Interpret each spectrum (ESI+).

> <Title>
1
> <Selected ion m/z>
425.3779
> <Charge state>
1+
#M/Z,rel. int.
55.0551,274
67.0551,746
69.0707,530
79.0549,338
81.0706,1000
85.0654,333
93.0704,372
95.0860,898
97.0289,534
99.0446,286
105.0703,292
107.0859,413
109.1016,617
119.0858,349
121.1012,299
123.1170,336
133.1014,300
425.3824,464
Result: Ion formula C30H49O+; adduct and structure open. Estimated probability 1.00. CE 27.5.

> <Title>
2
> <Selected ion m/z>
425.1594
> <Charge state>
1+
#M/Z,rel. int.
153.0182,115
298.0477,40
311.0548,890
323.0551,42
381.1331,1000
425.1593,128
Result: Assigned ions: 381.1331 C22H21O6+, 323.0551 C18H11O6+, 311.0548 C17H11O6+, 153.0182 C7H5O4+. Ion formula C24H25O7+; adduct and structure open. Estimated probability 0.98. CE 27.5.

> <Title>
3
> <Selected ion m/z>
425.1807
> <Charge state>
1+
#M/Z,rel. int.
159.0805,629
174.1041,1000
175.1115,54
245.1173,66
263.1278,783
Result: C21H29O9+; most likely C21H28O9 as [M+H]+. No structure assigned. Estimated probability 0.99. CE 27.5.

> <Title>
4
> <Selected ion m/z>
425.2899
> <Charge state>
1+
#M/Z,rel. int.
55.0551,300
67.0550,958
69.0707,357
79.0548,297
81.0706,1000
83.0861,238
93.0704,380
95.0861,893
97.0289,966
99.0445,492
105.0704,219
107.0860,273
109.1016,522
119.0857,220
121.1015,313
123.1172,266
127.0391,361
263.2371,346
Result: Main product ions: 97.0289 C5H5O2+, 95.0861 C7H11+, 81.0706 C6H9+, 67.0550 C5H7+. Ion formula C24H41O6+; adduct and structure open. Estimated probability 1.00. CE 27.5.

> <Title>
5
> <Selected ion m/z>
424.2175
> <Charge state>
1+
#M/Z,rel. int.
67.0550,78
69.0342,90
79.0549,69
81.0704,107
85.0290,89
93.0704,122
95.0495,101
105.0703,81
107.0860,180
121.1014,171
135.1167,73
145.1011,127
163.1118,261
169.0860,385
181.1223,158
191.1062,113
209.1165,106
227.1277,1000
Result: Ion formula C18H34NO10+; adduct and structure open. Estimated probability 1.00. CE 27.5.

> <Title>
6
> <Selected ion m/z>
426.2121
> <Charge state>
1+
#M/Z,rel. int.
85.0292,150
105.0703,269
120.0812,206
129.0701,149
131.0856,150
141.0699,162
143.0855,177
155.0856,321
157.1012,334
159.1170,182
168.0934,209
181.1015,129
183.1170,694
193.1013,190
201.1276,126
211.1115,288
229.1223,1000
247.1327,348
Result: Peaks explained: 247.1327 C15H19O3+, 229.1223 C15H17O2+, 211.1115 C15H15O+, 183.1170 C14H15+, 157.1012 C12H13+, 155.0856 C12H11+. Ion formula C21H32NO8+; adduct and structure open. Estimated probability 0.99. CE 27.5.

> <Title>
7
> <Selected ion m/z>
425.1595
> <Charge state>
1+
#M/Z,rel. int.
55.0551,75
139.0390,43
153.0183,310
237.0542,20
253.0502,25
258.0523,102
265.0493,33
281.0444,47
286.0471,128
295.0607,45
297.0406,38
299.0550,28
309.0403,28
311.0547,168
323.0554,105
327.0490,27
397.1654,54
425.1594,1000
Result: Ion formula C24H25O7+; adduct and structure open. Estimated probability 0.93. CE 27.5.

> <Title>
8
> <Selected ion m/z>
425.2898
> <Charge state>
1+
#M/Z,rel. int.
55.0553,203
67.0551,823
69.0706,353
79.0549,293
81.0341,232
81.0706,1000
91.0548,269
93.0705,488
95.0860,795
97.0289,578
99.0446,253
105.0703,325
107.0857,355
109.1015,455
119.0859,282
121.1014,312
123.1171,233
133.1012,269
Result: Peaks explained: 95.0860 C7H11+, 81.0706 C6H9+, 67.0551 C5H7+. Ion formula C24H41O6+; adduct and structure open. Estimated probability 1.00. CE 27.5.

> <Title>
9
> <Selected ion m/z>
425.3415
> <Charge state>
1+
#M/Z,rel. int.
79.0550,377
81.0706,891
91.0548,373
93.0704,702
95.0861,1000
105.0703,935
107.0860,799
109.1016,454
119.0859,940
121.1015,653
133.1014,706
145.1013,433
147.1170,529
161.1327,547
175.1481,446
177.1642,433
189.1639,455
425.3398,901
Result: Assigned ions: 133.1014 C10H13+, 119.0859 C9H11+, 107.0860 C8H11+, 105.0703 C8H9+, 95.0861 C7H11+, 81.0706 C6H9+. Ion formula C29H45O2+; adduct and structure open. Estimated probability 0.99. CE 27.5.
Candidates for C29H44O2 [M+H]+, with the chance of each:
  0.07 C=C(C)C1CCC2(C=O)CCC3(C)C(CCC4C5(C)CCC(=O)C(C)C5CCC43C)C12
  0.07 CC1CCC2(C=O)CCC3(C)C(=CCC4C5(C)CCC(=O)C(C)(C)C5CCC43C)C2C1
  0.86 something else

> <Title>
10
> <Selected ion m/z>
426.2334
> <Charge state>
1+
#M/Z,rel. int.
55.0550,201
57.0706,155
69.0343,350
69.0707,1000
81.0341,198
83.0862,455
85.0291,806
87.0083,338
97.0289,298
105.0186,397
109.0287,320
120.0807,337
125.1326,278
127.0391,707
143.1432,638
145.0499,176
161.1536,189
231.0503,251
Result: Peaks explained: 127.0391 C6H7O3+, 85.0291 C4H5O2+, 69.0707 C5H9+. Ion formula C18H36NO10+; adduct and structure open. Estimated probability 1.00. CE 27.5.

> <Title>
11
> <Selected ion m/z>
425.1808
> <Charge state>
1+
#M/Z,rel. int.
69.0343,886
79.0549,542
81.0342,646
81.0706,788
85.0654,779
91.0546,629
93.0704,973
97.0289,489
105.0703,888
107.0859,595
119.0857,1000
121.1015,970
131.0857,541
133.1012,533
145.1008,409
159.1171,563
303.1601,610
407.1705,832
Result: C21H29O9+; most likely C21H28O9 as [M+H]+. No structure assigned. Estimated probability 0.71. CE 27.5.

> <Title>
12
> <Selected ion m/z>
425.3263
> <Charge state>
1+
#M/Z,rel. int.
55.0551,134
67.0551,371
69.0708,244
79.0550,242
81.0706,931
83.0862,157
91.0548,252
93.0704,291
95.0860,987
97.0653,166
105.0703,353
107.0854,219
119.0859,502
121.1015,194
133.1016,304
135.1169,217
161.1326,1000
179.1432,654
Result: Ion formula C25H45O5+; adduct and structure open. Estimated probability 0.96. CE 27.5.

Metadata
Species named by the depositors: Taraxacum mongolicum
Instrument: Q Exactive
Project: Reference metabolome of Taraxacum mongolicum, several tissues, redundant spectra removed
